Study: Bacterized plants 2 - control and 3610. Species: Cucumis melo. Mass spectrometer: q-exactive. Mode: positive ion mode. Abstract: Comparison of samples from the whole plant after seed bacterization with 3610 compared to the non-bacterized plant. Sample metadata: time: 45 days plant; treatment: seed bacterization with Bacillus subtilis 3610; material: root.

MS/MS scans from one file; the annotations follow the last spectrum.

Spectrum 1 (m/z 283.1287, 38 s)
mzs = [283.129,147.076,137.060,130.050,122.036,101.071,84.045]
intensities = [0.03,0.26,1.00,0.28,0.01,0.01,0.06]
annotation = ["precursor","C5H11N2O3+","C8H9O2+","C5H8NO3+","","","C4H6NO+"]
Spectrum 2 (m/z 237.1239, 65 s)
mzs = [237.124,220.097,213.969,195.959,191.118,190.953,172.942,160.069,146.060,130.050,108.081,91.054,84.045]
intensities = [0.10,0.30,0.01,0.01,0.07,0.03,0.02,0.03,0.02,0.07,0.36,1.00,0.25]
annotation = ["precursor","C12H14NO3+","","","C11H15N2O+","","","","","C5H8NO3+","C7H10N+","C7H7+","C4H6NO+"]
Spectrum 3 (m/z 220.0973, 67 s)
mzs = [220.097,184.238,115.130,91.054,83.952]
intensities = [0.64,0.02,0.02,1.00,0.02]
annotation = ["precursor","","","C7H7+",""]
Spectrum 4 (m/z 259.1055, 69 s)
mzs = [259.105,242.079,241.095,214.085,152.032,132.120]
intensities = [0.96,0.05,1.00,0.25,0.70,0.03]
annotation = ["precursor","C12H13NNaO3+","C12H14N2NaO2+","C11H13NNaO2+","C5H7NNaO3+",""]
Spectrum 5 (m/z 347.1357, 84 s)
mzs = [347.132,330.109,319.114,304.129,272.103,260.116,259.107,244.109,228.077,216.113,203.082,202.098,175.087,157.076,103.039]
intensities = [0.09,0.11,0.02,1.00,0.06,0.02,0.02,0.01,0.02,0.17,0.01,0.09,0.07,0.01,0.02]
annotation = ["precursor","C16H16N3O5+","","C15H18N3O4+","C14H14N3O3+","","","","","C12H14N3O+","","C11H12N3O+","C10H11N2O+","",""]
Spectrum 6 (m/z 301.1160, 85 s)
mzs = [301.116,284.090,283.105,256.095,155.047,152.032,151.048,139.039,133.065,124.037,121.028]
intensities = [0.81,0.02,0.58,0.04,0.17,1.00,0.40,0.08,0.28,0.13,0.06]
annotation = ["precursor","C14H15NNaO4+","C14H16N2NaO3+","","C9H8NaO+","C5H7NNaO3+","C5H8N2NaO2+","","C9H9O+","C4H7NNaO2+",""]
Spectrum 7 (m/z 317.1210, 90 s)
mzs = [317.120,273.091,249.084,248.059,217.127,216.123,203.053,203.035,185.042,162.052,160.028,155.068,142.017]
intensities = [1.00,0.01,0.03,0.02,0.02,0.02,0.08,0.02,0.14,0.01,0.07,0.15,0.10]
annotation = ["precursor","","","","","","C6H12NaO6+","","C6H10NaO5+","","","C6H12NaO3+",""]
Spectrum 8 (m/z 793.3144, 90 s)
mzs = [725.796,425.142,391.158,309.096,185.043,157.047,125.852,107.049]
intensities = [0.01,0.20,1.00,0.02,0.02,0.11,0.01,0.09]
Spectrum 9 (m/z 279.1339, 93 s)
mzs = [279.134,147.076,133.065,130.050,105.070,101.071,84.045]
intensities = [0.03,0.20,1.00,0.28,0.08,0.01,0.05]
annotation = ["precursor","C5H11N2O3+","C9H9O+","C5H8NO3+","C8H9+","","C4H6NO+"]
Spectrum 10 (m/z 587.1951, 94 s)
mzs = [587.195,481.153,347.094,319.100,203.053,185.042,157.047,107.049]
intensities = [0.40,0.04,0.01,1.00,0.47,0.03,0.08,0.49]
annotation = ["precursor","","","C11H20NaO9+","C6H12NaO6+","","C5H10NaO4+","C7H7O+"]
Spectrum 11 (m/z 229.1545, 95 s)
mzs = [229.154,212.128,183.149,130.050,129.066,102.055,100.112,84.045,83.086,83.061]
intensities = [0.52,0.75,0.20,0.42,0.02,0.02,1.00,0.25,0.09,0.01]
annotation = ["precursor","C11H18NO3+","C10H19N2O+","C5H8NO3+","","","C6H14N+","C4H6NO+","C6H11+",""]
Spectrum 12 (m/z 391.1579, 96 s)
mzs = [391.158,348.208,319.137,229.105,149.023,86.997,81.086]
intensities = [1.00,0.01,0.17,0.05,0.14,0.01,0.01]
annotation = ["precursor","","C12H24NaO8+","C9H18NaO5+","C8H5O3+","",""]
Spectrum 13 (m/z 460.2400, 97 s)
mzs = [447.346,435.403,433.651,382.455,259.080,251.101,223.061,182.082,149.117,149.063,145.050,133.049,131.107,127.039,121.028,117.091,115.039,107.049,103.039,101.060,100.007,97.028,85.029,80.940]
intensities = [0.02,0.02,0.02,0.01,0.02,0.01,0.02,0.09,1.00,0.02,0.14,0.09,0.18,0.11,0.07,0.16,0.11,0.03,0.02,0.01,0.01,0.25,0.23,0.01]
annotation = ["","","","","","","","C9H12NO3+","C7H17O3+","","C6H9O4+","C5H9O4+","C7H15O2+","C6H7O3+","C7H5O2+","C6H13O2+","C5H7O3+","","","","","C5H5O2+","C4H5O2+",""]
Spectrum 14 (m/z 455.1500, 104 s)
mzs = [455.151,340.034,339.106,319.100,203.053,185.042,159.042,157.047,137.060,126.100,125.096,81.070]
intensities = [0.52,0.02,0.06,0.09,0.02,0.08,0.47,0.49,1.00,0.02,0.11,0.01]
annotation = ["precursor","","C14H20NaO8+","C11H20NaO9+","","C6H10NaO5+","C8H8NaO2+","C5H10NaO4+","C8H9O2+","","C8H13O+",""]
Spectrum 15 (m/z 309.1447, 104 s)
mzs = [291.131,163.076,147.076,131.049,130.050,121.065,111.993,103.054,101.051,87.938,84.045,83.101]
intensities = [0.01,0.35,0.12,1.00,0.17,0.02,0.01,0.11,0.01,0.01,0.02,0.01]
annotation = ["","C10H11O2+ (piece *CC=Cc1ccc(O)c(OC)c1)","C5H11N2O3+ (piece *NC(CCC(N)=O)C(=O)O)","C9H7O+","C5H8NO3+ (piece *C(CCC(N)=O)C(=O)O)","","","C8H7+","","","C4H6NO+",""]
Spectrum 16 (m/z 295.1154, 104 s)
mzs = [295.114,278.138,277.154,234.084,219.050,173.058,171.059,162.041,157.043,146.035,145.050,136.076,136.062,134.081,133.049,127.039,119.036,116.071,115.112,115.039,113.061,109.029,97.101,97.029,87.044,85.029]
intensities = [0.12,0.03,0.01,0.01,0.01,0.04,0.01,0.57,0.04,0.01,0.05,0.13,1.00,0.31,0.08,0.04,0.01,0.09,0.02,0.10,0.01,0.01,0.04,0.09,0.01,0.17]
annotation = ["precursor","","","","","","","C6H4N5O+","","","C6H9O4+","C8H10NO+","C5H6N5+","C5H12NO3+","C5H9O4+","","","C5H10NO2+","","C5H7O3+","","","","C5H5O2+","","C4H5O2+"]
Spectrum 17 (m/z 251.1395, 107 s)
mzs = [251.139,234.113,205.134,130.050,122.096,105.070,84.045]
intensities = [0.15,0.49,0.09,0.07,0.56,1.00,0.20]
annotation = ["precursor","C13H16NO3+","C12H17N2O+","C5H8NO3+","C8H12N+","C8H9+","C4H6NO+"]
Spectrum 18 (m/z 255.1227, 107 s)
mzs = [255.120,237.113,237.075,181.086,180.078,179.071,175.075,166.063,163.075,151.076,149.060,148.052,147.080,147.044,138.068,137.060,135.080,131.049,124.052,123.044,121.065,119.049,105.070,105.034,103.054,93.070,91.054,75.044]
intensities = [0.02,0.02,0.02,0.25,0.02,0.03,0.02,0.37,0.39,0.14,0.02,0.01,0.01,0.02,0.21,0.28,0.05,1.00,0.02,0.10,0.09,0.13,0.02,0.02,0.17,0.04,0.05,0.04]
annotation = ["precursor","","","C10H13O3+","","","","C9H10O3+•","C10H11O2+","C9H11O2+","","","","","C8H10O2+•","C8H9O2+","C9H11O+","C9H7O+","","C7H7O2+","C8H9O+","C8H7O+","","","C8H7+","","C7H7+","C3H7O2+"]
Spectrum 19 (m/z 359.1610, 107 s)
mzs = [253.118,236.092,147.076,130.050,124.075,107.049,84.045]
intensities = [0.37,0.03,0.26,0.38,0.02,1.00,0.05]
annotation = ["C12H17N2O4+","","C5H11N2O3+","C5H8NO3+","","C7H7O+","C4H6NO+"]
Spectrum 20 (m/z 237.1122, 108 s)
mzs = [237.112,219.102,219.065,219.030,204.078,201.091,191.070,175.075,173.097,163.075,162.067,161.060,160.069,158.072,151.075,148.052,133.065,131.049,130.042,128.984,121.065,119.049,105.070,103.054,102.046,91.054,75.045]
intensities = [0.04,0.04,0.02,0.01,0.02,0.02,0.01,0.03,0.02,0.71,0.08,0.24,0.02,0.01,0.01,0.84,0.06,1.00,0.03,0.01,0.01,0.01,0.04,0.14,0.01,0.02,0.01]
annotation = ["precursor","","","","","","","","","C10H11O2+","","C10H9O2+","","","","C9H8O2+•","C9H9O+","C9H7O+","","","","","C8H9+","C8H7+","","",""]
Spectrum 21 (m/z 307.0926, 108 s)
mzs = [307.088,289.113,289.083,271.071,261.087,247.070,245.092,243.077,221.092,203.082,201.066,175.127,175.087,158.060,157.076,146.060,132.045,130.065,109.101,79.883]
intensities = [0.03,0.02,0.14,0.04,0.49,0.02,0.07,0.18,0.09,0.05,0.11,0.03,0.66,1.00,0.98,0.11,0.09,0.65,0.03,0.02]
annotation = ["","","C14H13N2O5+","","C13H13N2O4+","","C13H13N2O3+","C13H11N2O3+","C11H13N2O3+","C11H11N2O2+","C11H9N2O2+","","C10H11N2O+","C10H8NO+","C10H9N2+","C9H8NO+","C8H6NO+","C9H8N+","",""]
Spectrum 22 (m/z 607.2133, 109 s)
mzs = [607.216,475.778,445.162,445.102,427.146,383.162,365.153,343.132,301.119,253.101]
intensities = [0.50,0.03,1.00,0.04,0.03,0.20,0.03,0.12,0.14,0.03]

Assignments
1 (283.1287): C13H19N2O5+; most likely C13H18N2O5 as [M+H]+. No structure assigned. Estimated probability 1.00.
Structure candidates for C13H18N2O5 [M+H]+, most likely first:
- COc1cc(CNC(CCC(N)=O)C(=O)O)ccc1O 0.13
- COc1cc(CNC(=O)CCC(N)C(=O)O)ccc1O (in silico) 0.06
- other 0.81
2 (237.1239): C12H17N2O3+; most likely C12H16N2O3 as [M+H]+. No structure assigned. Estimated probability 0.99.
Structure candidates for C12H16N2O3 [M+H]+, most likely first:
- 2-amino-5-(benzylamino)-5-oxopentanoic acid, NC(CCC(=O)NCc1ccccc1)C(=O)O (in silico) 0.22
- other 0.78
3 (220.0973): Composition C12H14NO3+; not identified further.
4 (259.1055): C12H16N2NaO3+; most likely C12H16N2O3 as [M+Na]+. No structure assigned. Estimated probability 0.99.
Structure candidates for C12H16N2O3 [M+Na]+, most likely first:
- 2-amino-5-(benzylamino)-5-oxopentanoic acid, NC(CCC(=O)NCc1ccccc1)C(=O)O (in silico) 0.13
- 2-amino-5-(4-methylanilino)-5-oxopentanoic acid, Cc1ccc(NC(=O)CCC(N)C(=O)O)cc1 0.12
- other 0.75
5 (347.1357): Composition C16H19N4O5+; not identified further.
6 (301.1160): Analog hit: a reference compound | COc1cc(CNC(CCC(N)=O)C(=O)O)cc(OC)c1O | [M+Na]+ | delta -34.0055 | -H2O2. Likely C14H18N2O4, observed as [M+Na]+. The scaffold is a hypothesis.
7 (317.1210): C12H22NaO8+; most likely C12H22O8 as [M+Na]+. No structure assigned.
8 (793.3144): Unassigned.
9 (279.1339): Composition C14H19N2O4+; not identified further.
10 (587.1951): C24H36NaO15+; most likely C24H36O15 as [M+Na]+. No structure assigned.
Structure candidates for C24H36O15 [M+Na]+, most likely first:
- CC(C)(OC1OC(CO)C(O)C(O)C1O)C(O)C(=O)OCc1ccc(OC2OC(CO)C(O)C(O)C2O)cc1 0.45
- CC(C)(O)C(OC1OC(CO)C(O)C(O)C1O)C(=O)OCc1ccc(OC2OC(CO)C(O)C(O)C2O)cc1 (in silico) 0.03
- other 0.52
11 (229.1545): C11H21N2O3+; most likely C11H20N2O3 as [M+H]+. No structure assigned. Estimated probability 0.99.
Structure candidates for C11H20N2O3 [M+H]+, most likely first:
- 2-amino-5-(cyclohexylamino)-5-oxopentanoic acid, NC(CCC(=O)NC1CCCCC1)C(=O)O 0.49
- other 0.51
12 (391.1579): C15H28NaO10+; most likely C15H28O10 as [M+Na]+. No structure assigned. Another ion of the same compound would help confirm this.
13 (460.2400): C18H38NO12+; most likely C18H34O12 as [M+NH4]+. No structure assigned. Estimated probability 0.96.
14 (455.1500): C19H28NaO11+; most likely C19H28O11 as [M+Na]+. No structure assigned. Estimated probability 0.99.
15 (309.1447): [M+H]+ of C15H20N2O5; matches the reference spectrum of COc1cc(C=CCNC(CCC(N)=O)C(=O)O)ccc1O.
16 (295.1154): C11H15N6O4+; most likely C11H14N6O4 as [M+H]+. No structure assigned.
Structure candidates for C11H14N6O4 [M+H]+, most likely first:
- COC(=O)C(NC(=O)Nc1ncnc2nc[nH]c12)C(C)O (in silico) 0.21
- other 0.79
17 (251.1395): C13H19N2O3+; most likely C13H18N2O3 as [M+H]+. No structure assigned.
Structure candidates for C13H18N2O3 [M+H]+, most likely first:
- 2-amino-5-oxo-5-(2-phenylethylamino)pentanoic acid, NC(CCC(=O)NCCc1ccccc1)C(=O)O (in silico) 0.23
- other 0.77
18 (255.1227): Composition C13H19O5+; not identified further.
19 (359.1610): C19H23N2O5+; most likely C19H22N2O5 as [M+H]+. No structure assigned. Estimated probability 0.76.
20 (237.1122): Composition C13H17O4+; not identified further. Estimated probability 1.00.
21 (307.0926): C14H15N2O6+; most likely C14H14N2O6 as [M+H]+. No structure assigned. Estimated probability 0.98.
22 (607.2133): Unknown.
